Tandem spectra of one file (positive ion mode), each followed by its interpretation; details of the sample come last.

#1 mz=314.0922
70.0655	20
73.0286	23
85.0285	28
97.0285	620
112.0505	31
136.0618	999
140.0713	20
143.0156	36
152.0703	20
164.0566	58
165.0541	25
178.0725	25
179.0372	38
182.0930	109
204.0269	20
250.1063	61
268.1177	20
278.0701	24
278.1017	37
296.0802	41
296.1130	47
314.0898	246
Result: Tentative: 5'-Deoxy-5'-(methylsulfinyl)adenosine (C11H15N5O4S, [M+H]+), CS(=O)CC1OC(n2cnc3c(N)ncnc32)C(O)C1O, or a close isomer. Elutes at 24 s.
Assigned peaks: 314.0898 = precursor | 178.0725 = C7H8N5O+ | 164.0566 = C6H6N5O+ | 152.0703 = C8H10NO2+ | 143.0156 = C6H7O2S+ | 136.0618 = C5H6N5+ | 97.0285 = C5H5O2+ | 70.0655 = C4H8N+

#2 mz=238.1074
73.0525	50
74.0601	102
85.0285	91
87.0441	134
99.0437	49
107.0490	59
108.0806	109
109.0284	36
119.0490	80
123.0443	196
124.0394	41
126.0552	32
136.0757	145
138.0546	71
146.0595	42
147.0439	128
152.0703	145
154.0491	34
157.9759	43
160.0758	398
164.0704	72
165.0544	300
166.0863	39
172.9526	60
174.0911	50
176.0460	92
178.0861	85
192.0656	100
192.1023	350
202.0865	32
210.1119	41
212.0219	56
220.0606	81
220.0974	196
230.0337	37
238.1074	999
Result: Likely formula C12H15NO4 ([M+H]+, ion C12H16NO4+). Class: Carboxylic acids and derivatives. Estimated probability 0.76. Elutes at 26 s.
Possible structures (probability): 3-(4-hydroxyphenyl)-2-(2-oxopropylamino)propanoic acid, CC(=O)CNC(Cc1ccc(O)cc1)C(=O)O as [M+H]+ 24% | O=C(O)C(Cc1ccc(O)cc1)NCC(O)CO as [M+H-H2O]+ 3% | not listed 73%
Assigned peaks: 238.1074 = precursor | 220.0974 = C12H14NO3+ | 210.1119 = C11H16NO3+ | 202.0865 = C12H12NO2+ | 192.1023 = C11H14NO2+ | 192.0656 = C10H10NO3+ | 178.0861 = C10H12NO2+ | 176.0460 = C10H8O3+• | 174.0911 = C11H12NO+ | 166.0863 = C9H12NO2+ | 165.0544 = C9H9O3+ | 164.0704 = C9H10NO2+ | 160.0758 = C10H10NO+ | 154.0491 = C7H8NO3+ | 152.0703 = C8H10NO2+ | 147.0439 = C9H7O2+ | 146.0595 = C9H8NO+ | 138.0546 = C7H8NO2+ | 136.0757 = C8H10NO+ | 126.0552 = C6H8NO2+ | 124.0394 = C6H6NO2+ | 123.0443 = C7H7O2+ | 119.0490 = C8H7O+ | 109.0284 = C6H5O2+ | 108.0806 = C7H10N+ | 107.0490 = C7H7O+ | 99.0437 = C5H7O2+ | 87.0441 = C4H7O2+ | 85.0285 = C4H5O2+ | 74.0601 = C3H8NO+

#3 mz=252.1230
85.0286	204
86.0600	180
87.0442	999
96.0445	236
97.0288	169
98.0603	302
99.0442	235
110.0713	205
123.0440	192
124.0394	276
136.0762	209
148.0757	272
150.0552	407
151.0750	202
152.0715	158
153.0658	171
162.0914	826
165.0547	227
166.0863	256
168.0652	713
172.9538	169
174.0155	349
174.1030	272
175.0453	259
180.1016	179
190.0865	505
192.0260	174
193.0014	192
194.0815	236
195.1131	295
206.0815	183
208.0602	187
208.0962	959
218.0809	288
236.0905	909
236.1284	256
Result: The ion is C13H18NO4+. Estimated probability 0.99. Elutes at 26 s.
Assigned peaks: 218.0809 = C12H12NO3+ | 208.0962 = C11H14NO3+ | 208.0602 = C10H10NO4+ | 206.0815 = C11H12NO3+ | 194.0815 = C10H12NO3+ | 190.0865 = C11H12NO2+ | 180.1016 = C10H14NO2+ | 174.1030 = C12H14O+• | 168.0652 = C8H10NO3+ | 166.0863 = C9H12NO2+ | 165.0547 = C9H9O3+ | 162.0914 = C10H12NO+ | 152.0715 = C8H10NO2+ | 151.0750 = C9H11O2+ | 150.0552 = C8H8NO2+ | 148.0757 = C9H10NO+ | 136.0762 = C8H10NO+ | 124.0394 = C6H6NO2+ | 123.0440 = C7H7O2+ | 99.0442 = C5H7O2+ | 98.0603 = C5H8NO+ | 97.0288 = C5H5O2+ | 96.0445 = C5H6NO+ | 87.0442 = C4H7O2+ | 86.0600 = C4H8NO+ | 85.0286 = C4H5O2+

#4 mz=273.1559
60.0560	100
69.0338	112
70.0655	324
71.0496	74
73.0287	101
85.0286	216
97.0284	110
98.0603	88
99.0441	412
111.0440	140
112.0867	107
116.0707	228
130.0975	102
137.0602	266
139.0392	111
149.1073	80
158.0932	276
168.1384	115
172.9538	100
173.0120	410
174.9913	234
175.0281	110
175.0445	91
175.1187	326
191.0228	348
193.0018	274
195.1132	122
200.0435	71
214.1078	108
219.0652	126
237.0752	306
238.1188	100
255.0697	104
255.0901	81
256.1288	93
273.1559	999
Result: Likely formula C11H20N4O4 ([M+H]+, ion C11H21N4O4+). Estimated probability 0.96. Elutes at 26 s.
Assigned peaks: 273.1559 = precursor | 256.1288 = C11H18N3O4+ | 238.1188 = C11H16N3O3+ | 214.1078 = C10H16NO4+ | 195.1132 = C10H15N2O2+ | 175.1187 = C6H15N4O2+ | 168.1384 = C10H18NO+ | 158.0932 = C6H12N3O2+ | 149.1073 = C9H13N2+ | 139.0392 = C7H7O3+ | 137.0602 = C8H9O2+ | 130.0975 = C5H12N3O+ | 116.0707 = C5H10NO2+ | 112.0867 = C5H10N3+ | 111.0440 = C6H7O2+ | 99.0441 = C5H7O2+ | 98.0603 = C5H8NO+ | 97.0284 = C5H5O2+ | 85.0286 = C4H5O2+ | 73.0287 = C3H5O2+ | 71.0496 = C4H7O+ | 70.0655 = C4H8N+ | 69.0338 = C4H5O+

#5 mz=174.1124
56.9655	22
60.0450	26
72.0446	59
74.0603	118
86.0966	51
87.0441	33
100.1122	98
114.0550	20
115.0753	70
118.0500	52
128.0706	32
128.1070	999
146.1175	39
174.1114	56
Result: Likely formula C8H15NO3 ([M+H]+, ion C8H16NO3+). Estimated probability 0.70. Elutes at 29 s.
Possible structures for C8H15NO3 [M+H]+ (probability): CC(C)CC(NCC=O)C(=O)O (in silico) 14% | not listed 86%
Assigned peaks: 174.1114 = precursor | 128.1070 = C7H14NO+ | 118.0500 = C4H8NO3+ | 115.0753 = C6H11O2+ | 100.1122 = C6H14N+ | 86.0966 = C5H12N+ | 74.0603 = C3H8NO+ | 72.0446 = C3H6NO+

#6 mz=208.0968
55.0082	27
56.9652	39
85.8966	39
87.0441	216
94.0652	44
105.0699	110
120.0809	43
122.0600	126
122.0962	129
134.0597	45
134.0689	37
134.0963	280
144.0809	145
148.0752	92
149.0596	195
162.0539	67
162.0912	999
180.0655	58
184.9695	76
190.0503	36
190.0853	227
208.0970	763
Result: Likely formula C11H13NO3 ([M+H]+, ion C11H14NO3+). Estimated probability 0.95. Elutes at 31 s.
Assigned peaks: 208.0970 = precursor | 190.0853 = C11H12NO2+ | 180.0655 = C9H10NO3+ | 162.0912 = C10H12NO+ | 149.0596 = C9H9O2+ | 148.0752 = C9H10NO+ | 144.0809 = C10H10N+ | 134.0963 = C9H12N+ | 134.0597 = C8H8NO+ | 122.0962 = C8H12N+ | 122.0600 = C7H8NO+ | 120.0809 = C8H10N+ | 105.0699 = C8H9+ | 94.0652 = C6H8N+ | 87.0441 = C4H7O2+

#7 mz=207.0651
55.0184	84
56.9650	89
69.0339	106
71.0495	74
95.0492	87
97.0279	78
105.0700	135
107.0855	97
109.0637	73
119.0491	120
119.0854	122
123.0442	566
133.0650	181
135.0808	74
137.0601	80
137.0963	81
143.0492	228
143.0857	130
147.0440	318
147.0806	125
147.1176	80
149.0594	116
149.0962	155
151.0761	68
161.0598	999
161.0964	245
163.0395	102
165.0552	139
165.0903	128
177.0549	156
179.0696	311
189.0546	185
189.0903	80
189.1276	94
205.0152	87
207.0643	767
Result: The ion is C11H11O4+. Estimated probability 1.00. Elutes at 34 s.
Assigned peaks: 207.0643 = precursor | 189.0546 = C11H9O3+ | 179.0696 = C10H11O3+ | 177.0549 = C10H9O3+ | 165.0552 = C9H9O3+ | 163.0395 = C9H7O3+ | 161.0598 = C10H9O2+ | 151.0761 = C9H11O2+ | 149.0594 = C9H9O2+ | 147.0440 = C9H7O2+ | 143.0492 = C10H7O+ | 137.0601 = C8H9O2+ | 135.0808 = C9H11O+ | 133.0650 = C9H9O+ | 123.0442 = C7H7O2+ | 119.0854 = C9H11+ | 119.0491 = C8H7O+ | 107.0855 = C8H11+ | 105.0700 = C8H9+ | 97.0279 = C5H5O2+ | 95.0492 = C6H7O+ | 71.0495 = C4H7O+ | 69.0339 = C4H5O+ | 55.0184 = C3H3O+

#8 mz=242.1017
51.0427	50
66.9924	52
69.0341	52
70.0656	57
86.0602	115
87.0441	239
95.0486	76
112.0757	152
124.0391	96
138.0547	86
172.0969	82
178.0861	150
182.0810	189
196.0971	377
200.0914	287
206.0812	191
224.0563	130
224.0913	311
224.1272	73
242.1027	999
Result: Tentative composition C11H16NO5+. Another ion of the same compound would help confirm this. Estimated probability 0.84. Elutes at 37 s.
Assigned peaks: 242.1027 = precursor | 224.0913 = C11H14NO4+ | 206.0812 = C11H12NO3+ | 200.0914 = C9H14NO4+ | 196.0971 = C10H14NO3+ | 182.0810 = C9H12NO3+ | 178.0861 = C10H12NO2+ | 172.0969 = C8H14NO3+ | 138.0547 = C7H8NO2+ | 124.0391 = C6H6NO2+ | 112.0757 = C6H10NO+ | 95.0486 = C6H7O+ | 87.0441 = C4H7O2+ | 86.0602 = C4H8NO+ | 70.0656 = C4H8N+ | 69.0341 = C4H5O+

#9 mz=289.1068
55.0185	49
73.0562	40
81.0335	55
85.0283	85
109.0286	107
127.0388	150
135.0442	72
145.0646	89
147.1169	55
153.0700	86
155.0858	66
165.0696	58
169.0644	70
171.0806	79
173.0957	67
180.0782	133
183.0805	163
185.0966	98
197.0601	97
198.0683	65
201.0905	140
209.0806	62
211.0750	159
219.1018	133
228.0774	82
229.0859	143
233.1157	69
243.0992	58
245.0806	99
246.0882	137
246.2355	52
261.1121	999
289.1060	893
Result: Tentative composition C16H17O5+. Estimated probability 0.63. Elutes at 138 s.
Assigned peaks: 289.1060 = precursor | 261.1121 = C15H17O4+ | 246.0882 = C14H14O4+• | 245.0806 = C14H13O4+ | 229.0859 = C14H13O3+ | 219.1018 = C13H15O3+ | 211.0750 = C14H11O2+ | 209.0806 = C11H13O4+ | 201.0905 = C13H13O2+ | 197.0601 = C13H9O2+ | 185.0966 = C13H13O+ | 183.0805 = C13H11O+ | 180.0782 = C10H12O3+• | 173.0957 = C12H13O+ | 171.0806 = C12H11O+ | 169.0644 = C12H9O+ | 165.0696 = C13H9+ | 155.0858 = C12H11+ | 153.0700 = C12H9+ | 145.0646 = C10H9O+ | 135.0442 = C8H7O2+ | 127.0388 = C6H7O3+ | 109.0286 = C6H5O2+ | 85.0283 = C4H5O2+ | 81.0335 = C5H5O+ | 55.0185 = C3H3O+

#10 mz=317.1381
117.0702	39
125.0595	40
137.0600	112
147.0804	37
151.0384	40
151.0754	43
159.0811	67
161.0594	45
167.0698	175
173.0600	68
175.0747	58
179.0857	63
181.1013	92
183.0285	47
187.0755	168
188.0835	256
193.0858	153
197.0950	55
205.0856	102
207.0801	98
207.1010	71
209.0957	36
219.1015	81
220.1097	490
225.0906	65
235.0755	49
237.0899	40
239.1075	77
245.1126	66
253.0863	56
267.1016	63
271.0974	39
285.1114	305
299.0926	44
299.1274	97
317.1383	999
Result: The ion is C18H21O5+. Estimated probability 1.00. Elutes at 155 s.
Assigned peaks: 317.1383 = precursor | 299.1274 = C18H19O4+ | 285.1114 = C17H17O4+ | 271.0974 = C16H15O4+ | 267.1016 = C17H15O3+ | 253.0863 = C16H13O3+ | 239.1075 = C16H15O2+ | 235.0755 = C16H11O2+ | 225.0906 = C15H13O2+ | 220.1097 = C13H16O3+• | 219.1015 = C13H15O3+ | 209.0957 = C15H13O+ | 207.1010 = C12H15O3+ | 207.0801 = C15H11O+ | 205.0856 = C12H13O3+ | 193.0858 = C11H13O3+ | 188.0835 = C12H12O2+• | 187.0755 = C12H11O2+ | 183.0285 = C8H7O5+ | 181.1013 = C14H13+ | 179.0857 = C14H11+ | 175.0747 = C11H11O2+ | 173.0600 = C11H9O2+ | 167.0698 = C9H11O3+ | 161.0594 = C10H9O2+ | 159.0811 = C11H11O+ | 151.0754 = C9H11O2+ | 151.0384 = C8H7O3+ | 147.0804 = C10H11O+ | 137.0600 = C8H9O2+ | 125.0595 = C7H9O2+ | 117.0702 = C9H9+

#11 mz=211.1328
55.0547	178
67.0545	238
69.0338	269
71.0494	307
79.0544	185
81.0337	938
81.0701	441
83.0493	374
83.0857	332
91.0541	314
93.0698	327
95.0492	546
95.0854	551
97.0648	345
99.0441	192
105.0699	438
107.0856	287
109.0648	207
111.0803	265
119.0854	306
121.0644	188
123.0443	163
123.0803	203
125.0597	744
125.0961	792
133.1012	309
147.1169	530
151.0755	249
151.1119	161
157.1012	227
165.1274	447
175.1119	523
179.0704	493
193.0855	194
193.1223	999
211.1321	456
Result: Level 3: related to the [M+H-H2O]+ ion of 2-(6-hydroxy-6-methyloctyl)-2H-furan-5-one, CCC(C)(O)CCCCCC1C=CC(=O)O1, with +O -CH2 (+1.9793 Da). That gives C12H19O3+. The formula is firmer than the structure. Elutes at 160 s.
Assigned peaks: 211.1321 = precursor | 193.1223 = C12H17O2+ | 175.1119 = C12H15O+ | 165.1274 = C11H17O+ | 151.1119 = C10H15O+ | 151.0755 = C9H11O2+ | 147.1169 = C11H15+ | 133.1012 = C10H13+ | 125.0961 = C8H13O+ | 125.0597 = C7H9O2+ | 123.0803 = C8H11O+ | 123.0443 = C7H7O2+ | 121.0644 = C8H9O+ | 119.0854 = C9H11+ | 111.0803 = C7H11O+ | 109.0648 = C7H9O+ | 107.0856 = C8H11+ | 105.0699 = C8H9+ | 99.0441 = C5H7O2+ | 97.0648 = C6H9O+ | 95.0854 = C7H11+ | 95.0492 = C6H7O+ | 93.0698 = C7H9+ | 91.0541 = C7H7+ | 83.0857 = C6H11+ | 83.0493 = C5H7O+ | 81.0701 = C6H9+ | 81.0337 = C5H5O+ | 79.0544 = C6H7+ | 71.0494 = C4H7O+ | 69.0338 = C4H5O+ | 67.0545 = C5H7+ | 55.0547 = C4H7+

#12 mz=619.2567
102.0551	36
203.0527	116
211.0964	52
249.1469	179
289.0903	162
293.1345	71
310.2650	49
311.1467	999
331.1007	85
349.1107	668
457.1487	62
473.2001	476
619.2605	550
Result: Likely formula C26H44O15 ([M+Na]+, ion C26H44NaO15+). Estimated probability 0.96. Elutes at 162 s.
Assigned peaks: 619.2605 = precursor | 473.2001 = C20H34NaO11+ | 349.1107 = C12H22NaO10+ | 331.1007 = C12H20NaO9+ | 311.1467 = C14H24NaO6+ | 289.0903 = C10H18NaO8+ | 249.1469 = C13H22NaO3+ | 211.0964 = C11H15O4+ | 203.0527 = C6H12NaO6+

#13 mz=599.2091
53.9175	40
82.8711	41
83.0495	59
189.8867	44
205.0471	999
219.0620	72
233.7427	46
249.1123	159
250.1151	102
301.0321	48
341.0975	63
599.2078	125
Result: Likely formula C29H36O12 ([M+Na]+, ion C29H36NaO12+). Estimated probability 0.96. Elutes at 163 s.
Assigned peaks: 599.2078 = precursor | 301.0321 = C13H10NaO7+ | 249.1123 = C14H17O4+ | 219.0620 = C10H12NaO4+ | 205.0471 = C9H10NaO4+ | 83.0495 = C5H7O+

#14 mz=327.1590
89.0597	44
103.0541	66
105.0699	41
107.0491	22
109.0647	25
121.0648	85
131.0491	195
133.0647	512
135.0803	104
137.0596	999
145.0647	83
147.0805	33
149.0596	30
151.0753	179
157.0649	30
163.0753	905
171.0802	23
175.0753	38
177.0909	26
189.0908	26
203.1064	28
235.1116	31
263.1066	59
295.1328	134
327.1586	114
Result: The ion is C20H23O4+. Estimated probability 1.00. Elutes at 169 s.
Possible structures (probability): Secoisolariciresinol, COc1cc(CC(CO)C(CO)Cc2ccc(O)c(OC)c2)ccc1O as [M+H-2H2O]+ 30% | COc1ccc2c(c1)CC(C1COc3ccc(OC)cc3C1)CO2 as [M+H]+ 3% | not listed 67%
Assigned peaks: 327.1586 = precursor | 295.1328 = C19H19O3+ | 263.1066 = C18H15O2+ | 163.0753 = C10H11O2+ | 151.0753 = C9H11O2+ | 145.0647 = C10H9O+ | 137.0596 = C8H9O2+ | 135.0803 = C9H11O+ | 133.0647 = C9H9O+ | 131.0491 = C9H7O+ | 121.0648 = C8H9O+ | 105.0699 = C8H9+ | 103.0541 = C8H7+

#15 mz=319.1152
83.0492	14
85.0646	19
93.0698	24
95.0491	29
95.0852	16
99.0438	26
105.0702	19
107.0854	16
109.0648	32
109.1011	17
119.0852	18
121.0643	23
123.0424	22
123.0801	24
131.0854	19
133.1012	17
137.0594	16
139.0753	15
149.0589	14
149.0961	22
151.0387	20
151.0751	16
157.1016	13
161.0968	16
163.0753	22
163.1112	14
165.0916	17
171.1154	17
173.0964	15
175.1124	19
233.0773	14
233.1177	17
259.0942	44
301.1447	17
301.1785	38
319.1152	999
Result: Likely formula C15H20O6 ([M+Na]+, ion C15H20NaO6+). Estimated probability 0.95. Elutes at 200 s.
Possible structures for C15H20O6 [M+Na]+ (probability): Cyclocalopin A, CC1=CCC2(C(O)C1=O)C1C(C)COC(=O)C1OC2(C)O 7% | Deoxynivalenol, CC1=CC2OC3C(O)CC(C)(C34CO4)C2(CO)C(O)C1=O 4% | not listed 89%
Assigned peaks: 319.1152 = precursor | 259.0942 = C13H16NaO4+ | 233.1177 = C14H17O3+ | 175.1124 = C12H15O+ | 173.0964 = C12H13O+ | 165.0916 = C10H13O2+ | 163.1112 = C11H15O+ | 163.0753 = C10H11O2+ | 161.0968 = C11H13O+ | 157.1016 = C12H13+ | 151.0751 = C9H11O2+ | 151.0387 = C8H7O3+ | 149.0961 = C10H13O+ | 149.0589 = C9H9O2+ | 139.0753 = C8H11O2+ | 137.0594 = C8H9O2+ | 133.1012 = C10H13+ | 131.0854 = C10H11+ | 123.0801 = C8H11O+ | 123.0424 = C5H8NaO2+ | 121.0643 = C8H9O+ | 119.0852 = C9H11+ | 109.1011 = C8H13+ | 109.0648 = C7H9O+ | 107.0854 = C8H11+ | 105.0702 = C8H9+ | 99.0438 = C5H7O2+ | 95.0852 = C7H11+ | 95.0491 = C6H7O+ | 93.0698 = C7H9+ | 85.0646 = C5H9O+ | 83.0492 = C5H7O+

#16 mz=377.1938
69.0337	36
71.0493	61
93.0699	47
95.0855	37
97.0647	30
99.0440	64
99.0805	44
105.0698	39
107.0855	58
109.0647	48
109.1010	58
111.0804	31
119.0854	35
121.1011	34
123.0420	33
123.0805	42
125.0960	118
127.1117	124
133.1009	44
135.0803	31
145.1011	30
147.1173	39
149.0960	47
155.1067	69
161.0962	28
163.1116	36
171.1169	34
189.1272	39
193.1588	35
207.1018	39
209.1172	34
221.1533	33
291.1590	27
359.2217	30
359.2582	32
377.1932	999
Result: The ion is C19H30NaO6+. Another ion of the same compound would help confirm this. Estimated probability 0.95. Elutes at 232 s.
Assigned peaks: 377.1932 = precursor | 291.1590 = C17H23O4+ | 221.1533 = C14H21O2+ | 209.1172 = C12H17O3+ | 207.1018 = C12H15O3+ | 193.1588 = C13H21O+ | 189.1272 = C13H17O+ | 171.1169 = C13H15+ | 163.1116 = C11H15O+ | 161.0962 = C11H13O+ | 155.1067 = C9H15O2+ | 149.0960 = C10H13O+ | 147.1173 = C11H15+ | 145.1011 = C11H13+ | 135.0803 = C9H11O+ | 133.1009 = C10H13+ | 127.1117 = C8H15O+ | 125.0960 = C8H13O+ | 123.0805 = C8H11O+ | 123.0420 = C5H8NaO2+ | 121.1011 = C9H13+ | 119.0854 = C9H11+ | 111.0804 = C7H11O+ | 109.1010 = C8H13+ | 109.0647 = C7H9O+ | 107.0855 = C8H11+ | 105.0698 = C8H9+ | 99.0805 = C6H11O+ | 99.0440 = C5H7O2+ | 97.0647 = C6H9O+ | 95.0855 = C7H11+ | 93.0699 = C7H9+ | 71.0493 = C4H7O+ | 69.0337 = C4H5O+

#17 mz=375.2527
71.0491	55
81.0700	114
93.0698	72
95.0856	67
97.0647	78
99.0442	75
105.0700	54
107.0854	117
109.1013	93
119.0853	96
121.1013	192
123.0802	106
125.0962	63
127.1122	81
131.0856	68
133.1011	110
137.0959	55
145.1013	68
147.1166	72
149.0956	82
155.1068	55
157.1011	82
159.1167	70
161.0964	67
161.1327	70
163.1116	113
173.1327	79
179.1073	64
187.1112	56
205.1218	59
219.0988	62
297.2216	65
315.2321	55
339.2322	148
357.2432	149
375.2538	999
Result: The ion is C23H35O4+. Estimated probability 1.00. Elutes at 249 s.
Assigned peaks: 375.2538 = precursor | 357.2432 = C23H33O3+ | 339.2322 = C23H31O2+ | 315.2321 = C21H31O2+ | 297.2216 = C21H29O+ | 205.1218 = C13H17O2+ | 187.1112 = C13H15O+ | 179.1073 = C11H15O2+ | 173.1327 = C13H17+ | 163.1116 = C11H15O+ | 161.1327 = C12H17+ | 161.0964 = C11H13O+ | 159.1167 = C12H15+ | 157.1011 = C12H13+ | 155.1068 = C9H15O2+ | 149.0956 = C10H13O+ | 147.1166 = C11H15+ | 145.1013 = C11H13+ | 137.0959 = C9H13O+ | 133.1011 = C10H13+ | 131.0856 = C10H11+ | 127.1122 = C8H15O+ | 125.0962 = C8H13O+ | 123.0802 = C8H11O+ | 121.1013 = C9H13+ | 119.0853 = C9H11+ | 109.1013 = C8H13+ | 107.0854 = C8H11+ | 105.0700 = C8H9+ | 99.0442 = C5H7O2+ | 97.0647 = C6H9O+ | 95.0856 = C7H11+ | 93.0698 = C7H9+ | 81.0700 = C6H9+ | 71.0491 = C4H7O+

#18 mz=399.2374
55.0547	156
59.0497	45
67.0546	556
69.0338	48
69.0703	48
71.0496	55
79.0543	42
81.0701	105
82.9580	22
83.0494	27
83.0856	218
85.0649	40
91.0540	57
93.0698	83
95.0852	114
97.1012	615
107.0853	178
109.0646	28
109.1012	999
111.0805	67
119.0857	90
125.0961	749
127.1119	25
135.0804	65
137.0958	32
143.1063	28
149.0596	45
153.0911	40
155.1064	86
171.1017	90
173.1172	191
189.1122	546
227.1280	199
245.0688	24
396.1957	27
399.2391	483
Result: The ion is C21H35O7+. Estimated probability 0.94. Elutes at 253 s.
Assigned peaks: 399.2391 = precursor | 227.1280 = C12H19O4+ | 189.1122 = C9H17O4+ | 173.1172 = C9H17O3+ | 171.1017 = C9H15O3+ | 155.1064 = C9H15O2+ | 149.0596 = C9H9O2+ | 135.0804 = C9H11O+ | 125.0961 = C8H13O+ | 119.0857 = C9H11+ | 111.0805 = C7H11O+ | 109.1012 = C8H13+ | 107.0853 = C8H11+ | 97.1012 = C7H13+ | 95.0852 = C7H11+ | 93.0698 = C7H9+ | 91.0540 = C7H7+ | 85.0649 = C5H9O+ | 83.0856 = C6H11+ | 81.0701 = C6H9+ | 79.0543 = C6H7+ | 71.0496 = C4H7O+ | 69.0703 = C5H9+ | 69.0338 = C4H5O+ | 67.0546 = C5H7+ | 59.0497 = C3H7O+ | 55.0547 = C4H7+

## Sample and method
Organism: Homo sapiens
Mass spectrometer: Q Exactive
Study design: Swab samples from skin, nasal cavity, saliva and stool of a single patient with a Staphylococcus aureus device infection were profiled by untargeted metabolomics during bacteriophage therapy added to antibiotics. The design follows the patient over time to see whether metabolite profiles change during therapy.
Extract: ethanol-water (1:1)
Method: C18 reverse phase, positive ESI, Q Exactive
Treatment: bacteriophage therapy with antibiotics
Time: day 16
Material: skin swab
Clinical group: Staphylococcus aureus device infection
Dataset: Bacteriophage
